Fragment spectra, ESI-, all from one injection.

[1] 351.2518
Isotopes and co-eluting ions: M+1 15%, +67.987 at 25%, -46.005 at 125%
351.2543: 368 [C19H36NaO4- (precursor)]
301.7922: 160
283.2646: 999 [C18H35O2-]
242.8703: 68
231.0948: 58
Best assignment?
Composition C19H36NaO4-; not identified further. Class: Fatty Acyls. This ion alone may not settle the call. RT = 3.5 min CE 40.

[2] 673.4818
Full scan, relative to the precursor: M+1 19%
633.7001: 716
562.8891: 601
335.8758: 617
301.8027: 999
281.2498: 707
280.1404: 633
255.2329: 959 [C16H31O2-]
224.7446: 596
152.9950: 987 [C3H6O5P-]
78.9580: 781
63.0930: 524
Best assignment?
Lipid: PA 16:0_18:1 (C37H71O8P, [M-H]-). RT = 3.6 min CE 40.

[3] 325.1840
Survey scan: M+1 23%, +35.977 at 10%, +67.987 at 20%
325.1846: 999 [C18H29O3S- (precursor)]
301.7949: 207
263.1295: 45
241.3013: 54
183.0113: 470 [C8H7O3S-]
61.9873: 63
Best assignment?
Composition C18H29O3S-; not identified further. Class: Benzene and substituted derivatives. RT = 4.3 min CE 40.

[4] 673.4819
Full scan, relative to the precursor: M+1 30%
586.9409: 352
484.6567: 391
417.2429: 561
391.2254: 467 [C19H36O6P-]
332.1116: 406
301.7838: 531
281.2494: 550 [C18H33O2-]
257.7372: 396
255.2339: 999 [C16H31O2-]
245.7847: 384
152.9947: 497
78.9581: 813 [O3P-]
What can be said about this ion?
Head-group and chain ions give phosphatidic acid: PA 16:0_18:1, C37H71O8P, [M-H]-. RT = 4.3 min CE 40.

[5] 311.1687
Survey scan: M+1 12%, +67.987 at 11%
311.1687: 999 [C17H27O3S- (precursor)]
301.7873: 145
274.8817: 41
197.0257: 36
184.0188: 36
183.0116: 419 [C8H7O3S-]
Which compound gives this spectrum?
Ion C17H27O3S-, likely [M-H]- of C17H28O3S; structure open. Class: Benzene and substituted derivatives. RT = 4.6 min CE 40.
Candidates for C17H28O3S [M-H]-, with the chance of each: 4-undecylbenzenesulfonic acid, CCCCCCCCCCCc1ccc(S(=O)(=O)O)cc1: 0.35; 4-undecan-3-ylbenzenesulfonic acid, CCCCCCCCC(CC)c1ccc(S(=O)(=O)O)cc1: 0.04; something else: 0.61

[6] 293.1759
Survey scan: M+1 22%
293.1765: 419 [C17H25O4- (precursor)]
274.8813: 47
249.1867: 160 [C16H25O2-]
236.1051: 673 [C13H16O4-•]
221.1541: 999 [C14H21O2-]
221.1294: 50
220.1461: 503 [C14H20O2-•]
205.1227: 73 [C13H17O2-]
193.1588: 468 [C13H21O-]
192.1153: 194 [C12H16O2-•]
177.0918: 50 [C11H13O2-]
136.0884: 188 [C9H12O-•]
96.9594: 90
71.0129: 80 [C3H3O2-]
Which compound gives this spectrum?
Formula only (level 4): ion C17H25O4-; adduct uncertain. RT = 5.1 min CE 40.

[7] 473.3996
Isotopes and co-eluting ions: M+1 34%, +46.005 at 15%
473.3997: 999 [C31H53O3- (precursor)]
301.7786: 5
267.2702: 35 [C18H35O-]
147.8266: 5
Best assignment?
Composition C31H53O3-; not identified further. RT = 5.8 min CE 40.
Candidates for C31H54O3 [M-H]-, with the chance of each: octadecyl 2-[(4-hydroxyphenyl)methyl]-3,3-dimethylbutanoate, CCCCCCCCCCCCCCCCCCOC(=O)C(Cc1ccc(O)cc1)C(C)(C)C: 0.12; octadecyl 3-(2-butyl-4-hydroxyphenyl)propanoate, CCCCCCCCCCCCCCCCCCOC(=O)CCc1ccc(O)cc1CCCC: 0.06; octadecyl 3-(3-butyl-4-hydroxyphenyl)propanoate, CCCCCCCCCCCCCCCCCCOC(=O)CCc1ccc(O)c(CCCC)c1: 0.05; octadecyl 3-(4-hydroxyphenyl)heptanoate, CCCCCCCCCCCCCCCCCCOC(=O)CC(CCCC)c1ccc(O)cc1: 0.03; something else: 0.74

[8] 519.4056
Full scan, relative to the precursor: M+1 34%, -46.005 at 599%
473.3984: 999 [C31H53O3-]
389.7992: 46
301.7865: 153
283.9173: 45
What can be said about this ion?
Composition C32H55O5-; not identified further. RT = 5.8 min CE 40.

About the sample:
Instrument: Thermo Q Exactive HF hybrid Orbitrap
Run type: blank
Study: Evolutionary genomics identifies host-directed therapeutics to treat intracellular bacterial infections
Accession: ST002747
